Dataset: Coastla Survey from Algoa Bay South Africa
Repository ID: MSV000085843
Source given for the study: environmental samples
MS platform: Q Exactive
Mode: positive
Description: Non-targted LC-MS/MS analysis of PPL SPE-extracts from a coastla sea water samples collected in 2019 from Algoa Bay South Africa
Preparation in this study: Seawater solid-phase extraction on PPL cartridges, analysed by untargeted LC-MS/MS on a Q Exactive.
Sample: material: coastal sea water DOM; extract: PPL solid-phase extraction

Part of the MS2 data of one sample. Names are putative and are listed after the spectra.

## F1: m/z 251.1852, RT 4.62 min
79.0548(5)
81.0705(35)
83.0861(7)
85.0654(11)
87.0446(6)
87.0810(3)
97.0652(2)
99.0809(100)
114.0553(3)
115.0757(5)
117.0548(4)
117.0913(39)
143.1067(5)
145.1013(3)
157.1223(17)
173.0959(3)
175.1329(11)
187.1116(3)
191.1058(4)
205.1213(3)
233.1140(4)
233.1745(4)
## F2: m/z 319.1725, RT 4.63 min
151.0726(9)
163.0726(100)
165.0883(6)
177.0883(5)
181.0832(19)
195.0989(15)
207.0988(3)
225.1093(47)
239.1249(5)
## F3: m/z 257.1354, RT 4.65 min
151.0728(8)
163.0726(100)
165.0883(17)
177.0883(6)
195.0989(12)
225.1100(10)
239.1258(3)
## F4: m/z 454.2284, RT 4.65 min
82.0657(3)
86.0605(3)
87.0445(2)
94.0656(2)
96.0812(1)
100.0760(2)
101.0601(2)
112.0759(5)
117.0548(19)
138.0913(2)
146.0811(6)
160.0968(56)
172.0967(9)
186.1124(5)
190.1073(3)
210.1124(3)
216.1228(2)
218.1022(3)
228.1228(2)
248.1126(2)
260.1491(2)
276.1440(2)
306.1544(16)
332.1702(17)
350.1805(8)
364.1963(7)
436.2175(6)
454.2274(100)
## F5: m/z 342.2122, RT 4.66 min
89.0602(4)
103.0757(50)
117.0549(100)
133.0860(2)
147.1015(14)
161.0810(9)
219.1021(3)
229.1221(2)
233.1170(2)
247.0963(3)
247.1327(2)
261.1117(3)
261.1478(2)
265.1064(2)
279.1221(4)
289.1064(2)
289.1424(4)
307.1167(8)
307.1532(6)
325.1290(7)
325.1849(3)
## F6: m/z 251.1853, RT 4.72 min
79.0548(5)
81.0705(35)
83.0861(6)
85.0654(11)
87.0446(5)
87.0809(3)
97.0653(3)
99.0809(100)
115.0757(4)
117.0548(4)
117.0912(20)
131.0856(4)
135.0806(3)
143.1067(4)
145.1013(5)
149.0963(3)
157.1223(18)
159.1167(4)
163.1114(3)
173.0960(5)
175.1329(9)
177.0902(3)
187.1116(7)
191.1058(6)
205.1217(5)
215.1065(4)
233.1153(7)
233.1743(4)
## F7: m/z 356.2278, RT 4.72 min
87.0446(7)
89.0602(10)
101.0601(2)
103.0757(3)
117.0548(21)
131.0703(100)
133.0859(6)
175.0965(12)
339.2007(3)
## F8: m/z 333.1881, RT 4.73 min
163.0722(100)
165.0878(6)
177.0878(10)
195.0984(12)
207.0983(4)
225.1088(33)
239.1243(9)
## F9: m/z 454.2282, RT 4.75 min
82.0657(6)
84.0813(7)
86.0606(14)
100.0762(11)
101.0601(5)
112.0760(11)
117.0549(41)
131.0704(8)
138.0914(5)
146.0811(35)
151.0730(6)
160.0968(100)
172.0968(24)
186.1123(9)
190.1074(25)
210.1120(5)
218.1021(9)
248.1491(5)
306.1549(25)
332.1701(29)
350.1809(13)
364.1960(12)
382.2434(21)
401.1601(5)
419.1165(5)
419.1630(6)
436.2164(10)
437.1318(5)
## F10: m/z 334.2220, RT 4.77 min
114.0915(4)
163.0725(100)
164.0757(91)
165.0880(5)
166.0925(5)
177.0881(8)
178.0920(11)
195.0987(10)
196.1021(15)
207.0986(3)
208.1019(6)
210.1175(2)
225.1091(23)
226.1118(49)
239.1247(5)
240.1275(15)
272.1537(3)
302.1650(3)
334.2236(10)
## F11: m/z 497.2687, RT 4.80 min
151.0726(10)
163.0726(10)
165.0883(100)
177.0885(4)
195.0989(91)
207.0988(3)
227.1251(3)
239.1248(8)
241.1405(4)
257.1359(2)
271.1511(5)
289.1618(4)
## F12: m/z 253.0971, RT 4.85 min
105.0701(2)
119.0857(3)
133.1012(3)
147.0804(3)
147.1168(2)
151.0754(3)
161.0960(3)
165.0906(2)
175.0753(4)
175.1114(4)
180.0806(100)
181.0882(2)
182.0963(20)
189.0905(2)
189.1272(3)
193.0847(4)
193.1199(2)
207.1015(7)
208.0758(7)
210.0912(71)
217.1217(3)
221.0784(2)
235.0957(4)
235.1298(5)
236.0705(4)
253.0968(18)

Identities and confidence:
F1 (251.1852): Ion C12H27O5+, likely [M+H]+ of C12H26O5; structure open.
Annotated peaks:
  79.0548 = C6H7+ (loss of C6H20O5)
  81.0705 = C6H9+ (loss of C6H18O5)
  83.0861 = C6H11+ (loss of C6H16O5)
  85.0654 = C5H9O+ (loss of C7H18O4)
  87.0446 = C4H7O2+ (loss of C8H20O3)
  99.0809 = C6H11O+ (loss of C6H16O4)
  115.0757 = C6H11O2+ (loss of C6H16O3)
  117.0913 = C6H13O2+ (loss of C6H14O3)
  157.1223 = C9H17O2+ (loss of C3H10O3)
  175.1329 = C9H19O3+ (loss of C3H8O2)
  233.1745 = C12H25O4+ (loss of H2O)
F2 (319.1725): Composition C13H28NaO7+; not identified further. This ion alone may not settle the call.
F3 (257.1354): Formula C9H16N6O3 ([M+H]+), rings plus double bonds: 5. No structure assigned.
Annotated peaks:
  163.0726 = C6H7N6+ (loss of C3H10O3)
  165.0883 = C6H9N6+ (loss of C3H8O3)
  177.0883 = C7H9N6+ (loss of C2H8O3)
  195.0989 = C7H11N6O+ (loss of C2H6O2)
  225.1100 = C8H13N6O2+ (loss of CH4O)
F4 (454.2284): Composition C19H36NO11+; not identified further. Likely class: Carboxylic acids and derivatives.
Annotated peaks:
  82.0657 = C5H8N+
  86.0605 = C4H8NO+
  112.0759 = C6H10NO+
  117.0548 = C5H9O3+
  138.0913 = C8H12NO+
  146.0811 = C6H12NO3+
  160.0968 = C7H14NO3+
  172.0967 = C8H14NO3+
  186.1124 = C9H16NO3+
  190.1073 = C8H16NO4+
  210.1124 = C11H16NO3+
  216.1228 = C10H18NO4+
  218.1022 = C9H16NO5+
  306.1544 = C13H24NO7+ (loss of C6H12O4)
  332.1702 = C15H26NO7+ (loss of C4H10O4)
  364.1963 = C16H30NO8+ (loss of C3H6O3)
  436.2175 = C19H34NO10+ (loss of H2O)
  454.2274 = C19H36NO11+ precursor
F5 (342.2122): Ion C14H32NO8+, likely [M+NH4]+ of C14H28O8; structure open. Likely class: Carboxylic acids and derivatives.
Annotated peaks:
  103.0757 = C5H11O2+
  117.0549 = C5H9O3+
  147.1015 = C7H15O3+ (loss of C7H17NO5)
  161.0810 = C7H13O4+ (loss of C7H19NO4)
Possible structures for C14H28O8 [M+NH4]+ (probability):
  44% COCCOCCOCCOCCOCCOCC(=O)OC
  56% something else
F6 (251.1853): Ion C12H27O5+, likely [M+H]+ of C12H26O5; structure open.
Annotated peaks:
  79.0548 = C6H7+ (loss of C6H20O5)
  81.0705 = C6H9+ (loss of C6H18O5)
  83.0861 = C6H11+ (loss of C6H16O5)
  85.0654 = C5H9O+ (loss of C7H18O4)
  87.0446 = C4H7O2+ (loss of C8H20O3)
  99.0809 = C6H11O+ (loss of C6H16O4)
  117.0548 = C5H9O3+ (loss of C7H18O2)
  117.0912 = C6H13O2+ (loss of C6H14O3)
  157.1223 = C9H17O2+ (loss of C3H10O3)
  175.1329 = C9H19O3+ (loss of C3H8O2)
F7 (356.2278): Ion C15H34NO8+, likely [M+NH4]+ of C15H30O8; structure open. Likely class: Carboxylic acids and derivatives.
Annotated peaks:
  87.0446 = C4H7O2+
  89.0602 = C4H9O2+
  117.0548 = C5H9O3+
  131.0703 = C6H11O3+
  133.0859 = C6H13O3+
  175.0965 = C8H15O4+ (loss of C7H19NO4)
Possible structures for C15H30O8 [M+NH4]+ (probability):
  11% COCCOCCOCCOCCOCCOCCC(=O)OC
  3% CCOC(=O)COCCOCCOCCOCCOCCOC
  86% something else
F8 (333.1881): Ion C12H25N6O5+, likely [M+H]+ of C12H24N6O5; structure open.
Annotated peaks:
  195.0984 = C6H15N2O5+ (loss of C6H10N4)
  207.0983 = C7H15N2O5+ (loss of C5H10N4)
Possible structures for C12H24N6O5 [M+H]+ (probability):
  47% COCN(COC)c1nc(NCO)nc(N(COC)COC)n1
  30% COCNc1nc(N(CO)COC)nc(N(COC)COC)n1
  23% something else
F9 (454.2282): Composition C19H36NO11+; not identified further. Likely class: Carboxylic acids and derivatives.
Annotated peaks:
  82.0657 = C5H8N+
  84.0813 = C5H10N+
  86.0606 = C4H8NO+
  100.0762 = C5H10NO+
  101.0601 = C5H9O2+
  112.0760 = C6H10NO+
  117.0549 = C5H9O3+
  131.0704 = C6H11O3+
  138.0914 = C8H12NO+
  146.0811 = C6H12NO3+
  160.0968 = C7H14NO3+
  172.0968 = C8H14NO3+
  186.1123 = C9H16NO3+
  190.1074 = C8H16NO4+
  210.1120 = C11H16NO3+
  218.1021 = C9H16NO5+
  248.1491 = C11H22NO5+
  306.1549 = C13H24NO7+ (loss of C6H12O4)
  332.1701 = C15H26NO7+ (loss of C4H10O4)
  350.1809 = C15H28NO8+ (loss of C4H8O3)
  382.2434 = C17H36NO8+ (loss of C2O3)
F10 (334.2220): Unassigned.
F11 (497.2687): Not annotated.
F12 (253.0971): Ion C15H13N2O2+, likely [M+H]+ of C15H12N2O2; structure open.
Annotated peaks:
  180.0806 = C13H10N+ (loss of C2H3NO2)
  182.0963 = C13H12N+ (loss of C2HNO2)
  208.0758 = C14H10NO+ (loss of CH3NO)
  210.0912 = C14H12NO+ (loss of HNCO)
  253.0968 = C15H13N2O2+ precursor
Possible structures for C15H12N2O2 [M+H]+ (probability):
  21% Oxcarbazepine, NC(=O)N1c2ccccc2CC(=O)c2ccccc21
  7% Carbamazepine-10,11-epoxide, NC(=O)N1c2ccccc2C2OC2c2ccccc21
  5% NC(=O)N1C2=CC3OC3C=C2C=Cc2ccccc21
  67% something else
